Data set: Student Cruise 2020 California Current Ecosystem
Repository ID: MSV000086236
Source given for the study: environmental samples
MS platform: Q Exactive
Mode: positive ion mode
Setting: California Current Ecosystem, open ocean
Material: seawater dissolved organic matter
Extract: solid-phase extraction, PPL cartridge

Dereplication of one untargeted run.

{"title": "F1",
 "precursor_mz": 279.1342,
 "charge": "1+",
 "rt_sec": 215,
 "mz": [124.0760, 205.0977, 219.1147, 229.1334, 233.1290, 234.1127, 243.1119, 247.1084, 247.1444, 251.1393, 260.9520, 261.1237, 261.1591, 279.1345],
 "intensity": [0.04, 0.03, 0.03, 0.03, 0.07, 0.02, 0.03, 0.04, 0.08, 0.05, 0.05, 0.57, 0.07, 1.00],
 "ion": ["C7H10NO+", "C11H13N2O2+ (loss of C3H6O2)", "", "", "C13H17N2O2+ (loss of CH2O2)", "C13H16NO3+ (loss of CH3NO)", "", "C13H15N2O3+ (loss of CH4O)", "", "C13H19N2O3+ (loss of CO)", "", "C14H17N2O3+ (loss of H2O)", "", "precursor"]}
Assignment: The ion is C14H19N2O4+. Confidence 0.91.

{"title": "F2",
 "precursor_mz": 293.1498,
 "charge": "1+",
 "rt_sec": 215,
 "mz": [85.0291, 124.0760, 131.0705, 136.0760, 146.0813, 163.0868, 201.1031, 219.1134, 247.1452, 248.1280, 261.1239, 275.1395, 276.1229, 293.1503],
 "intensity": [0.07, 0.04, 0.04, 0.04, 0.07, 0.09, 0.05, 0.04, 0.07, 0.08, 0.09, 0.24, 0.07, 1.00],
 "ion": ["C4H5O2+", "C7H10NO+", "C6H11O3+", "C8H10NO+", "C6H12NO3+", "C9H11N2O+", "C12H13N2O+ (loss of C3H8O3)", "C12H15N2O2+ (loss of C3H6O2)", "C14H19N2O2+ (loss of CH2O2)", "C14H18NO3+ (loss of CH3NO)", "C14H17N2O3+ (loss of CH4O)", "C15H19N2O3+ (loss of H2O)", "", "precursor"]}
Assignment: The ion is C15H21N2O4+. Confidence 0.96.

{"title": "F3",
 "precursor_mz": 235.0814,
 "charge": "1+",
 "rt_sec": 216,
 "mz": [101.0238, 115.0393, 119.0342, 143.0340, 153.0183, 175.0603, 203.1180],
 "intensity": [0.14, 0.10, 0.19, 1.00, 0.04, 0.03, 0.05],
 "ion": ["C4H5O3+", "C5H7O3+", "C4H7O4+", "C6H7O4+ (loss of C3H8O3)", "", "", ""]}
Assignment: Ion C9H15O7+, likely [M+H]+ of C9H14O7; structure open. Likely class: Carboxylic acids and derivatives. Confidence 0.99.
Structure candidates for C9H14O7 [M+H]+, most likely first: Trimethyl citrate, COC(=O)CC(O)(CC(=O)OC)C(=O)OC: 30%; 3-ethoxycarbonyl-3-hydroxy-5-methoxy-5-oxopentanoic acid, CCOC(=O)C(O)(CC(=O)O)CC(=O)OC: 5%; none of these: 65%

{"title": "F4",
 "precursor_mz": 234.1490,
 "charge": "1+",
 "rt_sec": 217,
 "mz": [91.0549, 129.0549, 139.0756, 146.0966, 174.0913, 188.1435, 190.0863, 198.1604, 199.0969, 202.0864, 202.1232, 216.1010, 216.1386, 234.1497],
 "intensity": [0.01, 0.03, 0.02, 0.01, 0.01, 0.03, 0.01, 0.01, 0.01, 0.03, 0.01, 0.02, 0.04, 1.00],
 "ion": ["C7H7+", "", "C8H11O2+ (loss of C6H9N)", "C10H12N+ (loss of C4H8O2)", "C11H12NO+ (loss of C3H8O)", "C13H18N+ (loss of CH2O2)", "C11H12NO2+ (loss of C3H8)", "", "", "", "C13H16NO+ (loss of CH4O)", "", "C14H18NO+ (loss of H2O)", "precursor"]}
Assignment: The ion is C14H20NO2+. Confidence 0.99.

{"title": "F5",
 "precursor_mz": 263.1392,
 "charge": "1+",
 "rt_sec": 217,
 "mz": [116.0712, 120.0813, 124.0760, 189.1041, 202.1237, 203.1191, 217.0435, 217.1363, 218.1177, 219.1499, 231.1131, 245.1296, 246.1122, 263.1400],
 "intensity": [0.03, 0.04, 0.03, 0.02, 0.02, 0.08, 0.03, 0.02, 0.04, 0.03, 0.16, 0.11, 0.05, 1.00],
 "ion": ["C5H10NO2+", "C8H10N+", "C7H10NO+", "", "C13H16NO+ (loss of CH3NO2)", "C12H15N2O+ (loss of C2H4O2)", "", "", "C13H16NO2+ (loss of CH3NO)", "C13H19N2O+ (loss of CO2)", "C13H15N2O2+ (loss of CH4O)", "C14H17N2O2+ (loss of H2O)", "", "precursor"]}
Assignment: The ion is C14H19N2O3+. Confidence 0.99.

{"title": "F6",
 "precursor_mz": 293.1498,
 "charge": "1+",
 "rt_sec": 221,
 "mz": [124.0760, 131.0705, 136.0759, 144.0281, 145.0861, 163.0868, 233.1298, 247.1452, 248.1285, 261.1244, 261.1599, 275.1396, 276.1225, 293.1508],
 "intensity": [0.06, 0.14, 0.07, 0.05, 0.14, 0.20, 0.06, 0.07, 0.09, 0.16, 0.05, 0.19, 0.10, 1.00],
 "ion": ["C7H10NO+", "C6H11O3+", "C8H10NO+", "", "", "C9H11N2O+", "C13H17N2O2+ (loss of C2H4O2)", "C14H19N2O2+ (loss of CH2O2)", "C14H18NO3+ (loss of CH3NO)", "C14H17N2O3+ (loss of CH4O)", "", "C15H19N2O3+ (loss of H2O)", "", "precursor"]}
Assignment: The ion is C15H21N2O4+. Confidence 0.99.

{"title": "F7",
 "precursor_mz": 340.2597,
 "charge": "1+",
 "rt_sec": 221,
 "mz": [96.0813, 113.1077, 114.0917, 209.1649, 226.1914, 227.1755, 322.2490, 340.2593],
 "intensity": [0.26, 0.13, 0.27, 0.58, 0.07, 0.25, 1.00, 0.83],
 "ion": ["C6H10N+", "C6H13N2+", "C6H12NO+", "C12H21N2O+", "C12H24N3O+", "C12H23N2O2+", "C18H32N3O2+ (loss of H2O)", "precursor"]}
Assignment: The ion is C18H34N3O3+. Confidence 0.99.

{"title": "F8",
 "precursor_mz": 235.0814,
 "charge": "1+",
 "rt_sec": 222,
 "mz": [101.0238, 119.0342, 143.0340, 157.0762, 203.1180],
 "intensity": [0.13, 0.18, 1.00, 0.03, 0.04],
 "ion": ["C4H5O3+", "C4H7O4+", "C6H7O4+ (loss of C3H8O3)", "", ""]}
Assignment: Ion C9H15O7+, likely [M+H]+ of C9H14O7; structure open. Likely class: Carboxylic acids and derivatives. Confidence 0.99.
Structure candidates for C9H14O7 [M+H]+, most likely first: Trimethyl citrate, COC(=O)CC(O)(CC(=O)OC)C(=O)OC: 30%; 3-ethoxycarbonyl-3-hydroxy-5-methoxy-5-oxopentanoic acid, CCOC(=O)C(O)(CC(=O)O)CC(=O)OC: 5%; none of these: 65%

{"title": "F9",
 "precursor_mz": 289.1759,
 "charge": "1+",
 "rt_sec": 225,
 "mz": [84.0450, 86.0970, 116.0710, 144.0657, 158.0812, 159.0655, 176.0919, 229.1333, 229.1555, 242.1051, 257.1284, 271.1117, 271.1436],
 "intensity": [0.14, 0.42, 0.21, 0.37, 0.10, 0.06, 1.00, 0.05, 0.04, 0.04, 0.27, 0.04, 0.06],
 "ion": ["C4H6NO+", "C5H12N+", "C5H10NO2+", "C6H10NO3+", "C7H12NO3+", "C7H11O4+", "C7H14NO4+", "", "", "", "", "", ""]}
Assignment: Ion C13H25N2O5+, likely [M+H]+ of C13H24N2O5; structure open. Likely class: Carboxylic acids and derivatives. Confidence 0.98.

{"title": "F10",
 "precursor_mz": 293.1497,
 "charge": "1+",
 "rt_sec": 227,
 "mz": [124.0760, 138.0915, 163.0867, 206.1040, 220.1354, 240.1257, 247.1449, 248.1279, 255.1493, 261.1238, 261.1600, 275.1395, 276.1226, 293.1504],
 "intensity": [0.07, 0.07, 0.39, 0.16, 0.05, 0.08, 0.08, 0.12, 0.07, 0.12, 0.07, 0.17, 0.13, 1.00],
 "ion": ["C7H10NO+", "C8H12NO+", "C9H11N2O+", "", "", "C15H16N2O+•", "C14H19N2O2+ (loss of CH2O2)", "", "", "C14H17N2O3+ (loss of CH4O)", "", "C15H19N2O3+ (loss of H2O)", "", "precursor"]}
Assignment: The ion is C15H21N2O4+. Confidence 0.99.

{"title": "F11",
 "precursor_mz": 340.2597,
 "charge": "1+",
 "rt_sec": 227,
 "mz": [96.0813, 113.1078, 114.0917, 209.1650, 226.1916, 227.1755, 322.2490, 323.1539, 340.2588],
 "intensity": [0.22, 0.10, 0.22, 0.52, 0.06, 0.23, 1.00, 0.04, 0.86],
 "ion": ["C6H10N+", "C6H13N2+", "C6H12NO+", "C12H21N2O+", "C12H24N3O+", "C12H23N2O2+", "C18H32N3O2+ (loss of H2O)", "", "precursor"]}
Assignment: The ion is C18H34N3O3+. Likely class: Lactams. Confidence 0.99.

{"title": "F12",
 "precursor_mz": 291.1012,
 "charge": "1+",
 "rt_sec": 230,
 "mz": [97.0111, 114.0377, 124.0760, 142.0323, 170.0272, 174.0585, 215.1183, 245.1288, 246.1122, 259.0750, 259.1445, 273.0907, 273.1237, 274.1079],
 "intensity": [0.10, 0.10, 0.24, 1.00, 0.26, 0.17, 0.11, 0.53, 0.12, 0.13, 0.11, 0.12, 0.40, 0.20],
 "ion": ["C5H5S+", "C5H8NS+", "C7H10NO+", "C6H8NOS+", "C7H8NO2S+", "C7H12NO2S+", "", "", "", "C10H15N2O4S+ (loss of CH4O)", "", "C11H17N2O4S+ (loss of H2O)", "", ""]}
Assignment: The ion is C11H19N2O5S+. Likely class: Carboxylic acids and derivatives. Confidence 0.98.

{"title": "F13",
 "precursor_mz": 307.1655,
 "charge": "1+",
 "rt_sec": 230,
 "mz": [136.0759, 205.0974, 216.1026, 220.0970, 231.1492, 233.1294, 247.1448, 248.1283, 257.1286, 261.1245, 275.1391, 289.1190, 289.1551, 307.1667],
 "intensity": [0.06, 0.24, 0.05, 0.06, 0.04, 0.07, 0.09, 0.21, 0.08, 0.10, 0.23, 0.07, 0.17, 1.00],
 "ion": ["C8H10NO+", "C11H13N2O2+", "C13H14NO2+ (loss of C3H9NO2)", "C12H14NO3+ (loss of C4H9NO)", "C14H19N2O+ (loss of C2H4O3)", "C13H17N2O2+ (loss of C3H6O2)", "C14H19N2O2+ (loss of C2H4O2)", "C14H18NO3+ (loss of C2H5NO)", "C15H17N2O2+ (loss of CH6O2)", "C14H17N2O3+ (loss of C2H6O)", "C15H19N2O3+ (loss of CH4O)", "", "C16H21N2O3+ (loss of H2O)", "precursor"]}
Assignment: Ion C16H23N2O4+, likely [M+H]+ of C16H22N2O4; structure open. Confidence 0.70.

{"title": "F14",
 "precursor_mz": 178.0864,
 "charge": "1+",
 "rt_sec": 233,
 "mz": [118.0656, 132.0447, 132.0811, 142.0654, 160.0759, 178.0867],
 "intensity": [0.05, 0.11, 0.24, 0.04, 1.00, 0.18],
 "ion": ["C8H8N+ (loss of C2H4O2)", "C8H6NO+ (loss of C2H6O)", "C9H10N+ (loss of CH2O2)", "", "C10H10NO+ (loss of H2O)", "precursor"]}
Assignment: The ion is C10H12NO2+. Confidence 1.00.

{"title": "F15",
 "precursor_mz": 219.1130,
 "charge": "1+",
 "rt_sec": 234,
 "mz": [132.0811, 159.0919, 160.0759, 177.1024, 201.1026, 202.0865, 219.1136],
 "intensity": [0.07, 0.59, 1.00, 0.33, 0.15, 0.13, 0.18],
 "ion": ["C9H10N+ (loss of C3H5NO2)", "C10H11N2+ (loss of C2H4O2)", "C10H10NO+ (loss of C2H5NO)", "C10H13N2O+ (loss of C2H2O)", "C12H13N2O+ (loss of H2O)", "C12H12NO2+ (loss of NH3)", "precursor"]}
Assignment: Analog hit: C5:0 Serotonin | CCCCC(=O)NCCc1c[nH]c2ccc(O)cc12 | [M+H]+ | delta -42.0470 | -C3H6. Formula C12H14N2O2, [M+H]+.

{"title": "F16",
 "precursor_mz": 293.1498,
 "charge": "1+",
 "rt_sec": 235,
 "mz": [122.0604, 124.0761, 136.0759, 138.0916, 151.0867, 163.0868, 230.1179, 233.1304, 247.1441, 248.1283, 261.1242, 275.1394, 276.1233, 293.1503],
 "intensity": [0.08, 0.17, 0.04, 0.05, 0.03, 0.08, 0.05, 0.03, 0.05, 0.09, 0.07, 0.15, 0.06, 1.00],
 "ion": ["C7H8NO+", "C7H10NO+", "C8H10NO+", "C8H12NO+", "C8H11N2O+", "C9H11N2O+", "C14H16NO2+ (loss of CH5NO2)", "", "C14H19N2O2+ (loss of CH2O2)", "C14H18NO3+ (loss of CH3NO)", "C14H17N2O3+ (loss of CH4O)", "C15H19N2O3+ (loss of H2O)", "C15H18NO4+ (loss of NH3)", "precursor"]}
Assignment: The ion is C15H21N2O4+. Confidence 0.99.
Structure candidates for C15H20N2O4 [M+H]+, most likely first: Epiderstatin, CC1CC(C)C(O)=NC1=CC(=O)CC1CC(=O)N=C(O)C1: 6%; Bripiodionen, CC(C)C1OC(=C2C(=O)C(CC(N)=O)N=C2O)C=CC1C: 4%; none of these: 90%

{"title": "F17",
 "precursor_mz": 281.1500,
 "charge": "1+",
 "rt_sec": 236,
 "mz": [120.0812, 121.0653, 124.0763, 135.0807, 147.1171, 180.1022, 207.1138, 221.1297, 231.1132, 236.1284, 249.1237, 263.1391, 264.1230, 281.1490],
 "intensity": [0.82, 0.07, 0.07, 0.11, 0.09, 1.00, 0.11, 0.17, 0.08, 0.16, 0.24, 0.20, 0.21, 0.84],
 "ion": ["C8H10N+", "C8H9O+", "C7H10NO+", "C9H11O+", "C11H15+", "C10H14NO2+", "C11H15N2O2+ (loss of C3H6O2)", "C12H17N2O2+ (loss of C2H4O2)", "C13H15N2O2+ (loss of CH6O2)", "C13H18NO3+ (loss of CH3NO)", "C13H17N2O3+ (loss of CH4O)", "C14H19N2O3+ (loss of H2O)", "C14H18NO4+ (loss of NH3)", "precursor"]}
Assignment: Ion C14H21N2O4+, likely [M+H]+ of C14H20N2O4; structure open. Likely class: Carboxylic acids and derivatives. Confidence 0.95.
Structure candidates for C14H20N2O4 [M+H]+, most likely first: COC(=O)C(Cc1ccccc1)NC(=O)C(N)C(C)O (in silico): 17%; none of these: 83%

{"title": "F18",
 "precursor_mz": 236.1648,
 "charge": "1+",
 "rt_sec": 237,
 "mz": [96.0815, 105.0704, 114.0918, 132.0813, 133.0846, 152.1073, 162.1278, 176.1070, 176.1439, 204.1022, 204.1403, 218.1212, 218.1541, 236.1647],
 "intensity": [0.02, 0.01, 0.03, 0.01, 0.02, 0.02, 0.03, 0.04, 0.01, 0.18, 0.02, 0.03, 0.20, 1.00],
 "ion": ["C6H10N+", "C8H9+", "C6H12NO+", "C9H10N+", "", "C9H14NO+ (loss of C5H8O)", "C11H16N+ (loss of C3H6O2)", "C11H14NO+ (loss of C3H8O)", "C12H18N+ (loss of C2H4O2)", "", "", "", "C14H20NO+ (loss of H2O)", "precursor"]}
Assignment: The ion is C14H22NO2+. Confidence 1.00.

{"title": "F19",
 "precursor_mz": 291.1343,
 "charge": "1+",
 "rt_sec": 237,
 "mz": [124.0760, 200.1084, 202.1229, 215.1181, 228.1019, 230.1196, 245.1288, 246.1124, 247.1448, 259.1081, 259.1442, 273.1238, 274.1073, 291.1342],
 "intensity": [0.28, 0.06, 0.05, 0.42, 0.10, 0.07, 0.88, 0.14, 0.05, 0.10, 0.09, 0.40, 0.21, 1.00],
 "ion": ["C7H10NO+", "C13H14NO+ (loss of C2H5NO3)", "C13H16NO+ (loss of C2H3NO3)", "C13H15N2O+ (loss of C2H4O3)", "C14H14NO2+ (loss of CH5NO2)", "", "C14H17N2O2+ (loss of CH2O2)", "C14H16NO3+ (loss of CH3NO)", "C14H19N2O2+ (loss of CO2)", "C14H15N2O3+ (loss of CH4O)", "", "C15H17N2O3+ (loss of H2O)", "", "precursor"]}
Assignment: The ion is C15H19N2O4+. Confidence 1.00.

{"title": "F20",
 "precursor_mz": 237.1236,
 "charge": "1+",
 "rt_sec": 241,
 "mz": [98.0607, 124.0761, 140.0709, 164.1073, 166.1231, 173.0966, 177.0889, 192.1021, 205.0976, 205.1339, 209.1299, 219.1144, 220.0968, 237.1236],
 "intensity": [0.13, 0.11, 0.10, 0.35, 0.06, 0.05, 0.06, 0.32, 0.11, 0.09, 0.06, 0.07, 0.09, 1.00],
 "ion": ["C5H8NO+", "C7H10NO+", "C7H10NO2+ (loss of C5H7NO)", "C10H14NO+ (loss of C2H3NO2)", "C10H16NO+ (loss of C2HNO2)", "", "", "C11H14NO2+ (loss of CH3NO)", "C11H13N2O2+ (loss of CH4O)", "", "C11H17N2O2+ (loss of CO)", "C12H15N2O2+ (loss of H2O)", "C12H14NO3+ (loss of NH3)", "precursor"]}
Assignment: The ion is C12H17N2O3+. Confidence 1.00.

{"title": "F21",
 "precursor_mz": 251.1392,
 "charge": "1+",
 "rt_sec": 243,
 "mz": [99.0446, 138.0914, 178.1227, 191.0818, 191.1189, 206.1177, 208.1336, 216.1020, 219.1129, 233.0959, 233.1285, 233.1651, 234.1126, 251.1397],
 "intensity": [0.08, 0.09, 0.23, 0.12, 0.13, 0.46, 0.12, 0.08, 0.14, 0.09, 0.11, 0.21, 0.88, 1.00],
 "ion": ["C5H7O2+", "C8H12NO+", "C11H16NO+ (loss of C2H3NO2)", "C10H11N2O2+ (loss of C3H8O)", "C11H15N2O+ (loss of C2H4O2)", "C12H16NO2+ (loss of CH3NO)", "C12H18NO2+ (loss of HNCO)", "C13H14NO2+ (loss of H2O + NH3)", "C12H15N2O2+ (loss of CH4O)", "", "C13H17N2O2+ (loss of H2O)", "", "C13H16NO3+ (loss of NH3)", "precursor"]}
Assignment: The ion is C13H19N2O3+. Confidence 1.00.

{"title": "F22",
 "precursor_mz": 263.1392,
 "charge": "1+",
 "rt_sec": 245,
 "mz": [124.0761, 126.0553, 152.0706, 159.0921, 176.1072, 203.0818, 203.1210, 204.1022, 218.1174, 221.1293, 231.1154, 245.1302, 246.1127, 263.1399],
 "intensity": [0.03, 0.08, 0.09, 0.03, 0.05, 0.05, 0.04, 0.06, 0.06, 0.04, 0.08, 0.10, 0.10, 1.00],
 "ion": ["C7H10NO+", "C6H8NO2+", "C8H10NO2+", "C10H11N2+", "C11H14NO+ (loss of C3H5NO2)", "C11H11N2O2+ (loss of C3H8O)", "", "C12H14NO2+ (loss of C2H5NO)", "C13H16NO2+ (loss of CH3NO)", "C12H17N2O2+ (loss of C2H2O)", "", "C14H17N2O2+ (loss of H2O)", "C14H16NO3+ (loss of NH3)", "precursor"]}
Assignment: The ion is C14H19N2O3+. Confidence 0.99.

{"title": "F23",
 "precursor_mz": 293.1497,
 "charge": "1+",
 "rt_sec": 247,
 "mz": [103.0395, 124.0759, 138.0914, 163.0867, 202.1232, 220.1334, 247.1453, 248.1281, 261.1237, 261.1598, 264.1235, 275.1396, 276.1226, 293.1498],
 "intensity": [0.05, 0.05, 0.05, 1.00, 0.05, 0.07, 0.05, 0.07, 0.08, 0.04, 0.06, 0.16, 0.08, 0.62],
 "ion": ["C4H7O3+", "C7H10NO+", "C8H12NO+", "C9H11N2O+", "C13H16NO+ (loss of C2H5NO3)", "C13H18NO2+ (loss of C2H3NO2)", "C14H19N2O2+ (loss of CH2O2)", "C14H18NO3+ (loss of CH3NO)", "C14H17N2O3+ (loss of CH4O)", "", "C14H18NO4+ (loss of CH3N)", "C15H19N2O3+ (loss of H2O)", "", "precursor"]}
Assignment: Ion C15H21N2O4+, likely [M+H]+ of C15H20N2O4; structure open. Confidence 0.84.
Structure candidates for C15H20N2O4 [M+H]+, most likely first: Epiderstatin, CC1CC(C)C(O)=NC1=CC(=O)CC1CC(=O)N=C(O)C1: 16%; CC1(C)CC(=O)C(C(=N)CC2CC(=O)NC(=O)C2)=C(O)C1: 5%; none of these: 79%

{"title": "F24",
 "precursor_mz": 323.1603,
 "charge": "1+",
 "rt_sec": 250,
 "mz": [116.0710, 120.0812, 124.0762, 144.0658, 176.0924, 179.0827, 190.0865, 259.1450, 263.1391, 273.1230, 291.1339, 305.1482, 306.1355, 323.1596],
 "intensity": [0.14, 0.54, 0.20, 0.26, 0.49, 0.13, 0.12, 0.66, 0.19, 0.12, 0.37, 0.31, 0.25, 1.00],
 "ion": ["C5H10NO2+", "C8H10N+", "C7H10NO+", "C6H10NO3+", "C7H14NO4+", "C9H11N2O2+", "C11H12NO2+", "C15H19N2O2+ (loss of CH2O2 + H2O)", "C14H19N2O3+ (loss of C2H4O2)", "", "C15H19N2O4+ (loss of CH4O)", "", "C16H20NO5+ (loss of NH3)", "precursor"]}
Assignment: Ion C16H23N2O5+, likely [M+H]+ of C16H22N2O5; structure open. Likely class: Carboxylic acids and derivatives. Confidence 0.85.

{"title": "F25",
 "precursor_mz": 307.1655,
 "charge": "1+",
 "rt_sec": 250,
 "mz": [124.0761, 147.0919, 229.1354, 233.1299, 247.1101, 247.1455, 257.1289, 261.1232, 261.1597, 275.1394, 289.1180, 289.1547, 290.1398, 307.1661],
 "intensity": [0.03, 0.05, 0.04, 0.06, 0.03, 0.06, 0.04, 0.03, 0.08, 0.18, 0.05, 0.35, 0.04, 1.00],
 "ion": ["C7H10NO+", "C9H11N2+", "", "C13H17N2O2+ (loss of C3H6O2)", "", "C14H19N2O2+ (loss of C2H4O2)", "C15H17N2O2+ (loss of CH6O2)", "", "C15H21N2O2+ (loss of CH2O2)", "C15H19N2O3+ (loss of CH4O)", "", "C16H21N2O3+ (loss of H2O)", "C16H20NO4+ (loss of NH3)", "precursor"]}
Assignment: The ion is C16H23N2O4+. Confidence 0.97.

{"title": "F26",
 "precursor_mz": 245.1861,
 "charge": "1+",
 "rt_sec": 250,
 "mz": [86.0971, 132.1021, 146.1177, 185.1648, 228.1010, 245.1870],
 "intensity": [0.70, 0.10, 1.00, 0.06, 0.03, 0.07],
 "ion": ["C5H12N+", "C6H14NO2+", "C7H16NO2+ (loss of C5H9NO)", "C10H21N2O+ (loss of C2H4O2)", "", "precursor"]}
Assignment: Ion C12H25N2O3+, likely [M+H]+ of C12H24N2O3; structure open. Likely class: Carboxylic acids and derivatives. Confidence 0.97.
Structure candidates for C12H24N2O3 [M+H]+, most likely first: COC(=O)C(CC(C)C)NC(=O)C(N)C(C)C: 12%; none of these: 88%

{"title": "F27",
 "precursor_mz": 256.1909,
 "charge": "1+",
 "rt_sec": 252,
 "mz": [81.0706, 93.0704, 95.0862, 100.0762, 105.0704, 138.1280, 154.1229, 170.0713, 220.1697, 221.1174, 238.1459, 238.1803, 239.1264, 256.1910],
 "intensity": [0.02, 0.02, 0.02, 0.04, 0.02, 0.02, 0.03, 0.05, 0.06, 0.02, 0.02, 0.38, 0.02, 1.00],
 "ion": ["C6H9+", "C7H9+", "C7H11+", "C5H10NO+", "C8H9+", "C9H16N+", "C9H16NO+", "", "C14H22NO+ (loss of 2 H2O)", "", "", "C14H24NO2+ (loss of H2O)", "", "precursor"]}
Assignment: The ion is C14H26NO3+. Confidence 1.00.

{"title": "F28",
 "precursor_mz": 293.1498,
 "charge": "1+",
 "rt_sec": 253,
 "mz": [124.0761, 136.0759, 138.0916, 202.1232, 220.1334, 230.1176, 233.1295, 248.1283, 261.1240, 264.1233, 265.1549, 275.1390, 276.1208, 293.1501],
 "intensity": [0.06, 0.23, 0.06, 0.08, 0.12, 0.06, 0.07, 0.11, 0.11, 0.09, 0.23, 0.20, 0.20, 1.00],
 "ion": ["C7H10NO+", "C8H10NO+", "C8H12NO+", "C13H16NO+ (loss of C2H5NO3)", "C13H18NO2+ (loss of C2H3NO2)", "C14H16NO2+ (loss of CH5NO2)", "C13H17N2O2+ (loss of C2H4O2)", "C14H18NO3+ (loss of CH3NO)", "C14H17N2O3+ (loss of CH4O)", "C14H18NO4+ (loss of CH3N)", "C14H21N2O3+ (loss of CO)", "C15H19N2O3+ (loss of H2O)", "", "precursor"]}
Assignment: Ion C15H21N2O4+, likely [M+H]+ of C15H20N2O4; structure open. Confidence 0.71.
Structure candidates for C15H20N2O4 [M+H]+, most likely first: Epiderstatin, CC1CC(C)C(O)=NC1=CC(=O)CC1CC(=O)N=C(O)C1: 26%; Bripiodionen, CC(C)C1OC(=C2C(=O)C(CC(N)=O)N=C2O)C=CC1C: 13%; CC1(C)CC(=O)C(C(=N)CC2CC(=O)NC(=O)C2)=C(O)C1: 7%; CC1CC(C)C(O)=C(C(=N)CC2CC(=O)NC(=O)C2)C1=O: 6%; none of these: 48%

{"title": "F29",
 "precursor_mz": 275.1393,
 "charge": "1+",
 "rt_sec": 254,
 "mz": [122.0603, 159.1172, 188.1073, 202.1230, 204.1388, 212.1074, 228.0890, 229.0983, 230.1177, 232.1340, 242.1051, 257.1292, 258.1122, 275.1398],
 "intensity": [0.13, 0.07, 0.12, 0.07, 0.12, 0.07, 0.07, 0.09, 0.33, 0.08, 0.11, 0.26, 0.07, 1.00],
 "ion": ["C7H8NO+", "C12H15+", "C12H14NO+ (loss of C3H5NO2)", "C13H16NO+ (loss of C2H3NO2)", "C13H18NO+ (loss of C2HNO2)", "C14H14NO+ (loss of CH5NO2)", "", "C13H13N2O2+ (loss of C2H6O)", "C14H16NO2+ (loss of CH3NO)", "C14H18NO2+ (loss of HNCO)", "C14H14N2O2+•", "C15H17N2O2+ (loss of H2O)", "", "precursor"]}
Assignment: The ion is C15H19N2O3+. Confidence 0.98.

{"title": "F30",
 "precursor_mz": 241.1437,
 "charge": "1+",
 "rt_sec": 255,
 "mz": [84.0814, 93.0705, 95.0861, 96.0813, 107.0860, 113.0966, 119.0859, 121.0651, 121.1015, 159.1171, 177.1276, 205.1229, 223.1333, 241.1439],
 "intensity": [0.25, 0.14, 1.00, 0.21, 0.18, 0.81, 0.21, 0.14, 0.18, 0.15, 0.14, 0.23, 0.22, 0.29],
 "ion": ["", "C7H9+", "C7H11+", "", "C8H11+", "C7H13O+", "C9H11+", "C8H9O+", "C9H13+", "C12H15+ (loss of CH6O4)", "C12H17O+ (loss of CH2O2 + H2O)", "C13H17O2+ (loss of 2 H2O)", "C13H19O3+ (loss of H2O)", "precursor"]}
Assignment: Formula C13H20O4 ([M+H]+), rings plus double bonds: 4. No structure assigned.

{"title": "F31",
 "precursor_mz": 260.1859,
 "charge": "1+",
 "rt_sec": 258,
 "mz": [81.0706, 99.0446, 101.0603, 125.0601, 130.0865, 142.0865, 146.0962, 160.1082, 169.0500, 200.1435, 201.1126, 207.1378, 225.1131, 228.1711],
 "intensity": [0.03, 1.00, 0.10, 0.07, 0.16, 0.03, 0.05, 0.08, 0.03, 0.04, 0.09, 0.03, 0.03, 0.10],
 "ion": ["", "C5H7O2+", "C5H9O2+", "C7H9O2+", "C6H12NO2+", "", "C10H12N+", "", "", "", "C10H17O4+ (loss of C3H9N)", "", "", ""]}
Assignment: The ion is C13H26NO4+. Confidence 1.00.

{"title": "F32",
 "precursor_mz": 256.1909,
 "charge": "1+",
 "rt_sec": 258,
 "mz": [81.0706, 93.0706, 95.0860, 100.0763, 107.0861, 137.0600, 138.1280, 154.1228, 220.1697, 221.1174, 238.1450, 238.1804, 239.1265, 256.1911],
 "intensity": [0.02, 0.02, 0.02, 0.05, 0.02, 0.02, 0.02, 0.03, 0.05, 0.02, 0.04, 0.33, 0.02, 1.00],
 "ion": ["C6H9+", "C7H9+", "C7H11+", "C5H10NO+", "C8H11+", "C8H9O2+", "C9H16N+", "C9H16NO+", "C14H22NO+ (loss of 2 H2O)", "", "", "C14H24NO2+ (loss of H2O)", "", "precursor"]}
Assignment: The ion is C14H26NO3+. Confidence 1.00.

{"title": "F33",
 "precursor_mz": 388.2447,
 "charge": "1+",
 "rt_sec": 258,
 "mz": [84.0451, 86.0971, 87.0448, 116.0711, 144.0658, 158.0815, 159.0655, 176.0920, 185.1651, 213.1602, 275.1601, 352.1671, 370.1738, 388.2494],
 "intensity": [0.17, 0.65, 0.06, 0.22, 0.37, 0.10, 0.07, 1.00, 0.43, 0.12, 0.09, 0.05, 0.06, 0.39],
 "ion": ["C4H6NO+", "C5H12N+", "C4H7O2+", "C5H10NO2+", "C6H10NO3+", "C7H12NO3+", "C7H11O4+", "C7H14NO4+", "C10H21N2O+", "C11H21N2O2+", "", "", "", "precursor"]}
Assignment: Ion C18H34N3O6+, likely [M+H]+ of C18H33N3O6; structure open. Likely class: Polypeptides. Confidence 0.98.
